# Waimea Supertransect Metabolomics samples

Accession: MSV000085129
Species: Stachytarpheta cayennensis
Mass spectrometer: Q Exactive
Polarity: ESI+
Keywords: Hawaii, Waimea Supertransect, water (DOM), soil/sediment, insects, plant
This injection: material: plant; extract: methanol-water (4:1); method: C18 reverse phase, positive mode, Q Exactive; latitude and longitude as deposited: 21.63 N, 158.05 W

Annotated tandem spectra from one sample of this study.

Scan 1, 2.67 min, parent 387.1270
above 20% of base peak: 165.0545 [C9H9O3+], 193.0494 [C10H9O4+], 207.0650 [C11H11O4+]. 5-20%: 109.0650 [C7H9O+], 137.0596 [C8H9O2+], 147.0438 [C9H7O2+], 175.0388 [C10H7O3+], 225.0756 [C11H13O5+], 225.1097. below 5%: 85.0289 [C4H5O2+], 97.0288, 121.0649 [C8H9O+], 127.0390 [C6H7O3+], 179.0701.
ID: Ion formula probably C17H23O10+.

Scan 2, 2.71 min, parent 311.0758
above 20% of base peak: 147.0441 [C9H7O2+], 175.0389 [C10H7O3+], 207.0651 [C11H11O4+]. 5-20%: 119.0495 [C8H7O+], 133.0284 [C8H5O2+], 165.0551 [C9H9O3+], 179.0703 [C10H11O3+], 189.0543 [C11H9O3+], 193.0494 [C10H9O4+], 311.0768 [C14H15O8+ (precursor)]. below 5%: 91.0546, 121.0290 [C7H5O2+], 151.0750, 279.0509.
ID: Ion formula C14H15O8+; adduct and structure open.

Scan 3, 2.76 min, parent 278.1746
above 20% of base peak: 232.1695 [C15H22NO+ (CH2O2 lost)], 278.1749 [C16H24NO3+ (precursor)]. 5-20%: 148.1120 [C10H14N+]. below 5%: 85.0653 [C5H9O+], 213.9222.
ID: Ion formula C16H24NO3+; adduct and structure open.

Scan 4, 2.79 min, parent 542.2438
above 20% of base peak: 81.0705 [C6H9+], 85.0290 [C4H5O2+], 93.0703 [C7H9+], 97.0288 [C5H5O2+], 107.0858 [C8H11+], 123.1170 [C9H15+], 127.0390 [C6H7O3+], 133.1012 [C10H13+], 141.0182 [C6H5O4+], 145.0494 [C6H9O4+], 151.1117 [C10H15O+], 163.0600 [C6H11O5+], 365.1205, 366.1238 [C10H24NO13+].
ID: Ion formula C22H40NO14+; adduct and structure open.

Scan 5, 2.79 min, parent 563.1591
above 20% of base peak: 165.0544 [C9H9O3+], 193.0495 [C10H9O4+], 207.0650 [C11H11O4+], 225.0756 [C11H13O5+]. 5-20%: 85.0291 [C4H5O2+], 127.0391 [C6H7O3+], 137.0598 [C8H9O2+], 175.0391 [C10H7O3+], 177.0552 [C10H9O3+], 179.0701 [C10H11O3+], 195.0651 [C10H11O4+], 209.0810 [C11H13O4+], 369.1192 [C17H21O9+], 387.1632.
ID: Ion formula C23H31O16+; adduct and structure open.

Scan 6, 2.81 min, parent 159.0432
above 20% of base peak: 95.0496, 103.0546 [C8H7+ (C2O2 lost)], 131.0492 [C9H7O+ (CO lost)], 159.0441 [C10H7O2+ (precursor)]. 5-20%: 77.0392 [C6H5+ (C4H2O2 lost)], 79.0548, 149.0597. below 5%: 102.0467, 146.0361.
ID: Ion formula C10H7O2+; adduct and structure open.
Possible structures for C10H6O2 [M+H]+ (probability): 30% 1,4-Naphthoquinone, O=C1C=CC(=O)c2ccccc21 | 21% 1,2-Naphthoquinone, O=C1C=Cc2ccccc2C1=O | 3% 3-methylideneindene-1,2-dione, C=C1C(=O)C(=O)c2ccccc21 | 46% none of these

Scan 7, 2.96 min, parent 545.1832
above 20% of base peak: 221.0783 [C10H14NaO4+], 369.1523 [C16H26NaO8+], 383.1310 [C16H24NaO9+], 545.1843 [C22H34NaO14+ (precursor)]. 5-20%: 81.0706 [C6H9+], 85.0290 [C4H5O2+], 95.0860 [C7H11+], 97.0652 [C6H9O+], 107.0857 [C8H11+], 135.1167 [C10H15+], 153.1273 [C10H17O+], 154.1307, 172.1411, 185.0416 [C6H10NaO5+].
ID: Ion C22H34NaO14+, likely [M+Na]+ of C22H34O14; structure open.

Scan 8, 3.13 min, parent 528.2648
above 20% of base peak: 81.0705 [C6H9+], 123.1170 [C9H15+], 127.1119 [C8H15O+], 140.0681, 151.1118 [C10H15O+], 169.1223 [C10H17O2+], 187.1328 [C10H19O3+], 331.1753 [C16H27O7+]. 5-20%: 85.0290 [C4H5O2+], 93.0704 [C7H9+], 95.0860 [C7H11+], 109.1014 [C8H13+], 127.0393 [C6H7O3+], 295.1541.
ID: Ion C22H42NO13+, likely [M+NH4]+ of C22H38O13; structure open.
Possible structures for C22H38O13 [M+NH4]+ (probability): 11% CC(=CCCC(C)CCO)C(=O)OCC1OC(OC2OC(CO)C(O)C(O)C2O)C(O)C(O)C1O (in silico) | 89% none of these

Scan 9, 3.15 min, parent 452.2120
above 20% of base peak: 81.0705 [C6H9+], 93.0704 [C7H9+], 111.0808 [C7H11O+], 123.1170 [C9H15+], 151.1118 [C10H15O+], 177.0545 [C10H9O3+], 209.0808 [C11H13O4+]. 5-20%: 85.0289 [C4H5O2+], 105.0704 [C8H9+], 107.0858 [C8H11+], 121.1013 [C9H13+], 127.0391 [C6H7O3+], 133.1012 [C10H13+], 195.0652 [C10H11O4+].
ID: Ion C19H34NO11+, likely [M+NH4]+ of C19H30O11; structure open.

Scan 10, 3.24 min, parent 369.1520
above 20% of base peak: 207.0990 [C10H16NaO3+], 369.1518 [C16H26NaO8+ (precursor)]. 5-20%: 185.0421 [C6H10NaO5+], 213.1274 [C15H17O+]. below 5%: 193.0500, 201.0375, 203.0523, 207.0665, 211.0602 [C10H11O5+], 231.1383.
ID: Ion C16H26NaO8+, likely [M+Na]+ of C16H26O8; structure open.

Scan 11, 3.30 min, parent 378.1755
above 20% of base peak: 163.0752 [C10H11O2+], 181.0858 [C10H13O3+]. 5-20%: 107.0858 [C8H11+], 135.0804 [C9H11O+], 199.0964 [C10H15O4+]. below 5%: 85.0289.
ID: Ion C16H28NO9+, likely [M+NH4]+ of C16H24O9; structure open.

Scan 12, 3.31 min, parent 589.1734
above 20% of base peak: 413.1415 [C17H26NaO10+], 589.1746 [C23H34NaO16+ (precursor)]. 5-20%: 251.0888 [C11H16NaO5+]. below 5%: 233.0786, 369.1517.
ID: Ion formula C23H34NaO16+; adduct and structure open.

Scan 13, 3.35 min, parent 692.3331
above 20% of base peak: 83.0861 [C6H11+], 85.0289 [C4H5O2+], 141.0182 [C6H5O4+], 145.0494 [C6H9O4+], 157.1587 [C10H21O+], 175.1692 [C10H23O2+]. 5-20%: 81.0705 [C6H9+], 97.0289 [C5H5O2+], 97.1016 [C7H13+], 127.0391 [C6H7O3+], 159.0287 [C6H7O5+], 163.0602 [C6H11O5+], 321.0811 [C12H17O10+], 333.1908 [C16H29O7+].
ID: Ion C28H54NO18+, likely [M+NH4]+ of C28H50O18; structure open.

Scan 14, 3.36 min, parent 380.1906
above 20% of base peak: 95.0860 [C7H11+], 137.0961 [C9H13O+], 155.1066 [C9H15O2+], 165.0909 [C10H13O2+], 183.1015 [C10H15O3+]. 5-20%: 109.1015 [C8H13+], 201.1121 [C10H17O4+]. below 5%: 85.0290, 93.0704, 119.0858, 121.1017, 147.0805 [C10H11O+], 327.1447, 345.1547.
ID: Ion C16H30NO9+, likely [M+NH4]+ of C16H26O9; structure open.

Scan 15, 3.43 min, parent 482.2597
above 20% of base peak: 81.0341 [C5H5O+], 123.1169 [C9H15+], 193.1222 [C12H17O2+], 211.1326 [C12H19O3+], 267.1585, 285.1693 [C15H25O5+]. 5-20%: 81.0705 [C6H9+], 83.0861 [C6H11+], 95.0497 [C6H7O+], 133.1015 [C10H13+], 147.1167 [C11H15+], 157.1010 [C12H13+], 169.1226 [C10H17O2+], 175.1118 [C12H15O+].
ID: Ion C21H40NO11+, likely [M+NH4]+ of C21H36O11; structure open.

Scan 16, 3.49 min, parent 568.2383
above 20% of base peak: 167.0702 [C9H11O3+], 175.0752 [C11H11O2+], 193.0859 [C11H13O3+], 205.0858 [C12H13O3+]. 5-20%: 137.0596 [C8H9O2+], 173.0596 [C11H9O2+], 187.0751 [C12H11O2+], 217.0858 [C13H13O3+], 235.0960 [C13H15O4+], 271.0594 [C15H11O5+], 272.0633, 273.0653, 274.0676 [C11H14O8+•], 341.1379 [C20H21O5+].
ID: Ion C27H38NO12+, likely [M+NH4]+ of C27H34O12; structure open. Likely class: Lignan glycosides.
Possible structures for C27H34O12 [M+NH4]+ (probability): 10% Eucommin A, COc1cc(C2OCC3C(c4cc(OC)c(OC5OC(CO)C(O)C(O)C5O)c(OC)c4)OCC23)ccc1O | 9% Isoeucommin A, COc1cc(C2OCC3C(c4cc(OC)c(O)c(OC)c4)OCC23)ccc1OC1OC(CO)C(O)C(O)C1O | 81% none of these

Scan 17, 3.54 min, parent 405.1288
above 20% of base peak: 245.1283 [C14H17N2O2+], 299.1023 [C16H15N2O4+], 309.0866 [C17H13N2O4+ (C2H8O4 lost)], 327.0972 [C17H15N2O5+ (C2H6O3 lost)], 345.1077 [C17H17N2O6+ (C2H4O2 lost)], 373.1026 [C18H17N2O7+ (CH4O lost)]. 5-20%: 267.0755, 271.1076 [C15H15N2O3+], 281.0915 [C16H13N2O3+], 289.1180 [C15H17N2O4+], 311.1024 [C17H15N2O4+ (C2H6O4 lost)], 329.1130 [C17H17N2O5+ (C2H4O3 lost)], 355.0923 [C18H15N2O6+ (CH6O2 lost)], 405.1282 [C19H21N2O8+ (precursor)].
ID: Ion C19H21N2O8+, likely [M+H]+ of C19H20N2O8; structure open.

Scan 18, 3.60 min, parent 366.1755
above 20% of base peak: 85.0289 [C4H5O2+], 87.0082 [C3H3O3+], 97.0288 [C5H5O2+], 105.0185 [C3H5O4+], 109.0286 [C6H5O2+], 127.0390 [C6H7O3+], 145.0494 [C6H9O4+], 231.0498. 5-20%: 81.0341 [C5H5O+], 95.0859 [C7H11+], 99.0444 [C5H7O2+], 159.0288 [C6H7O5+], 169.1223 [C10H17O2+], 295.1175 [C15H19O6+ (H9NO3 lost)].
ID: Ion C15H28NO9+, likely [M+NH4]+ of C15H24O9; structure open.
Possible structures for C15H24O9 [M+NH4]+ (probability): 43% CCC=CCCOC1OC(COC(=O)CC(=O)O)C(O)C(O)C1O | 57% none of these

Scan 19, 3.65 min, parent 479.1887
above 20% of base peak: 303.0759, 435.1990 [C21H32NaO8+ (CO2 lost)], 479.1886 [C22H32NaO10+ (precursor)]. 5-20%: 147.0440 [C9H7O2+], 177.1634 [C13H21+], 178.1671, 231.1358 [C13H20NaO2+], 289.0522, 301.0707, 302.0736, 393.1881 [C19H30NaO7+ (C3H2O3 lost)]. below 5%: 121.1012 [C9H13+], 195.0651 [C10H11O4+], 288.0526.
ID: Ion C22H32NaO10+, likely [M+Na]+ of C22H32O10; structure open.

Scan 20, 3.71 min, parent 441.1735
above 20% of base peak: 289.0526 [C9H14NaO9+], 441.1731 [C19H30NaO10+ (precursor)]. 5-20%: 203.0524 [C6H12NaO6+], 245.0629 [C8H14NaO7+], 287.0369 [C9H12NaO9+], 397.1828 [C18H30NaO8+ (CO2 lost)]. below 5%: 85.0288 [C4H5O2+], 97.0289 [C5H5O2+], 115.0392 [C5H7O3+], 119.0858, 127.0389, 133.1012, 187.1481 [C14H19+], 261.1822 [C15H26NaO2+].
ID: Ion C19H30NaO10+, likely [M+Na]+ of C19H30O10; structure open.
Possible structures for C19H30O10 [M+Na]+ (probability): 13% CC(C)C1=CC(OC2OC(COC(=O)CC(=O)O)C(O)C(O)C2O)C(C)(O)CC1 | 3% C=CC(C)(CCC=C(C)CO)OC1OC(COC(=O)CC(=O)O)C(O)C(O)C1O (in silico) | 84% none of these

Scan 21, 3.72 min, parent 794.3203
above 20% of base peak: 131.0491 [C9H7O+], 137.0597 [C8H9O2+], 163.0752 [C10H11O2+], 167.0701 [C9H11O3+], 181.0493 [C9H9O4+], 191.0701 [C11H11O3+], 205.0859 [C12H13O3+]. 5-20%: 81.0340 [C5H5O+], 85.0289 [C4H5O2+], 103.0545 [C8H7+], 173.0596 [C11H9O2+], 235.0963 [C13H15O4+], 263.0913 [C14H15O5+], 287.0553 [C15H11O6+].
ID: Ion C38H52NO17+, likely [M+NH4]+ of C38H48O17; structure open.

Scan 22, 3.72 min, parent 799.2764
above 20% of base peak: 799.2779 [C38H48NaO17+ (precursor)]. 5-20%: 85.0291 [C4H5O2+], 95.0113 [C3H4NaO2+], 113.0215 [C3H6NaO3+], 163.0759 [C10H11O2+], 185.0416 [C6H10NaO5+], 187.1492 [C14H19+], 201.1642 [C15H21+], 203.0533 [C6H12NaO6+], 440.1459. below 5%: 203.1435 [C14H19O+], 381.1170, 403.1406 [C21H23O8+], 404.1439 [C19H25NaO8+•].
ID: Ion C38H48NaO17+, likely [M+Na]+ of C38H48O17; structure open. This ion alone may not settle the call.

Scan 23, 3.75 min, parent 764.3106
above 20% of base peak: 131.0492 [C9H7O+], 137.0597 [C8H9O2+], 151.0389 [C8H7O3+], 163.0752 [C10H11O2+], 175.0754 [C11H11O2+], 181.0495 [C9H9O4+], 191.0702 [C11H11O3+]. 5-20%: 147.0439 [C9H7O2+], 151.0751 [C9H11O2+], 167.0700 [C9H11O3+], 205.0860 [C12H13O3+], 217.0856 [C13H13O3+], 263.0914 [C14H15O5+], 387.1432 [C21H23O7+].
ID: Ion C37H50NO16+, likely [M+NH4]+ of C37H46O16; structure open.

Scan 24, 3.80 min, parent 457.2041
above 20% of base peak: 147.1167 [C11H15+], 191.1429 [C13H19O+]. 5-20%: 121.0649 [C8H9O+], 121.1013 [C9H13+], 149.1325 [C11H17+], 173.1324 [C13H17+], 209.1534 [C13H21O2+], 232.0703. below 5%: 93.0703, 107.0858 [C8H11+], 133.1011 [C10H13+], 135.0803 [C9H11O+], 149.0961, 439.2311.
ID: Ion C22H33O10+, likely [M+H]+ of C22H32O10; structure open.
Possible structures for C22H32O10 [M+H]+ (probability): 17% CC1=CC(=O)CC(C)(C)C1C=CC(C)OC1OC(COC(=O)CC(=O)O)C(O)C(O)C1O (in silico) | 83% none of these

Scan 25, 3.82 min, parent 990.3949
above 20% of base peak: 131.0491 [C9H7O+], 137.0598 [C8H9O2+], 151.0754 [C9H11O2+], 163.0754 [C10H11O2+], 167.0702 [C9H11O3+], 173.0593 [C11H9O2+], 181.0493 [C9H9O4+], 191.0700 [C11H11O3+], 205.0858 [C12H13O3+], 217.0862 [C13H13O3+], 235.0967 [C13H15O4+], 416.1463 [C22H24O8+•], 417.1536 [C22H25O8+]. 5-20%: 233.0808 [C13H13O4+].
ID: Ion C48H64NO21+, likely [M+NH4]+ of C48H60O21; structure open. Likely class: Lignan glycosides.

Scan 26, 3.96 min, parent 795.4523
above 20% of base peak: 85.0290 [C4H5O2+], 111.0444 [C6H7O2+], 129.0546 [C6H9O3+], 187.1483 [C14H19+], 189.1638 [C14H21+], 201.1635 [C15H21+], 405.3151 [C29H41O+], 451.3197 [C30H43O3+], 469.3311 [C30H45O4+]. 5-20%: 83.0497 [C5H7O+], 235.1693 [C15H23O2+], 237.1631 [C18H21+], 423.3255 [C29H43O2+], 433.3093 [C30H41O2+].
ID: Ion C42H67O14+, likely [M+H]+ of C42H66O14; structure open.

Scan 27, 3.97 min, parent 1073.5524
above 20% of base peak: 83.0497 [C5H7O+], 85.0289 [C4H5O2+], 97.0288 [C5H5O2+], 111.0442 [C6H7O2+], 129.0549 [C6H9O3+], 147.0653 [C6H11O4+], 187.1477 [C14H19+], 189.1637 [C14H21+], 201.1639 [C15H21+], 405.3155 [C29H41O+], 423.3268 [C29H43O2+], 433.3087, 451.3198 [C30H43O3+], 469.3302 [C30H45O4+].
ID: Ion formula C53H85O22+; adduct and structure open.

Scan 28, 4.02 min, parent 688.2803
above 20% of base peak: 107.0858 [C8H11+], 135.0804 [C9H11O+], 163.0752 [C10H11O2+], 181.0856 [C10H13O3+], 229.1219 [C15H17O2+], 309.1319, 327.1433 [C16H23O7+]. 5-20%: 81.0704 [C6H9+], 109.1019 [C8H13+], 137.0602 [C8H9O2+], 153.0910 [C9H13O2+], 183.1166 [C14H15+], 307.1184 [C16H19O6+], 325.1275 [C16H21O7+].
ID: Ion C31H46NO16+, likely [M+NH4]+ of C31H42O16; structure open.

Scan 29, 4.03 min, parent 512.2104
above 20% of base peak: 183.1167 [C14H15+], 229.1221 [C15H17O2+]. 5-20%: 81.0704 [C6H9+], 105.0701 [C8H9+], 123.1169 [C9H15+], 143.0853 [C11H11+], 151.1118 [C10H15O+], 157.1012 [C12H13+], 168.0937, 169.1218 [C10H17O2+], 185.1324 [C14H17+], 201.1278 [C14H17O+], 211.1118 [C15H15O+], 331.1760 [C16H27O7+].
ID: Ion C24H34NO11+, likely [M+NH4]+ of C24H30O11; structure open.

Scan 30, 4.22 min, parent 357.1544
above 20% of base peak: 95.0860 [C7H11+], 109.1015 [C8H13+], 137.0961 [C9H13O+], 155.1068 [C9H15O2+], 165.0910 [C10H13O2+]. 5-20%: 81.0707 [C6H9+], 83.0498 [C5H7O+], 93.0704 [C7H9+], 111.0443 [C6H7O2+], 119.0857 [C9H11+], 147.0803 [C10H11O+], 183.1017 [C10H15O3+], 267.0898, 357.1542 [C17H25O8+ (precursor)].
ID: Ion formula probably C17H25O8+. This ion alone may not settle the call.

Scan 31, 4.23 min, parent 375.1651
above 20% of base peak: 95.0860 [C7H11+], 109.1015 [C8H13+], 137.0961 [C9H13O+], 155.1066 [C9H15O2+], 165.0910 [C10H13O2+]. 5-20%: 93.0703 [C7H9+], 113.0600 [C6H9O2+], 119.0857 [C9H11+], 147.0806 [C10H11O+], 183.1016 [C10H15O3+], 201.1120 [C10H17O4+]. below 5%: 81.0705, 357.1535.
ID: Ion C17H27O9+, likely [M+H]+ of C17H26O9; structure open.

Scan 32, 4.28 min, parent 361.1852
above 20% of base peak: 81.0705 [C6H9+], 123.1170 [C9H15+], 151.1117 [C10H15O+], 169.1223 [C10H17O2+]. 5-20%: 85.0654 [C5H9O+], 93.0704 [C7H9+], 95.0860 [C7H11+], 97.1017 [C7H13+], 107.0858 [C8H11+], 133.1010 [C10H13+], 187.1329 [C10H19O3+], 343.1747 [C17H27O7+ (H2O lost)]. below 5%: 109.1016, 111.0809.
ID: Ion C17H29O8+, likely [M+H]+ of C17H28O8; structure open.

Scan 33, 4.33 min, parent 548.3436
above 20% of base peak: 81.0341 [C5H5O+], 193.1223 [C12H17O2+], 211.1326 [C12H19O3+], 267.1588 [C15H23O4+], 459.2740 [C27H39O6+ (H11NO4 lost)], 477.2838 [C27H41O7+ (H9NO3 lost)]. 5-20%: 83.0861 [C6H11+], 95.0496 [C6H7O+], 147.0440 [C9H7O2+], 157.1012 [C12H13+], 169.0134 [C7H5O5+], 175.1117 [C12H15O+], 285.1695 [C15H25O5+], 385.2350.
ID: Ion C27H50NO10+, likely [M+NH4]+ of C27H46O10; structure open.
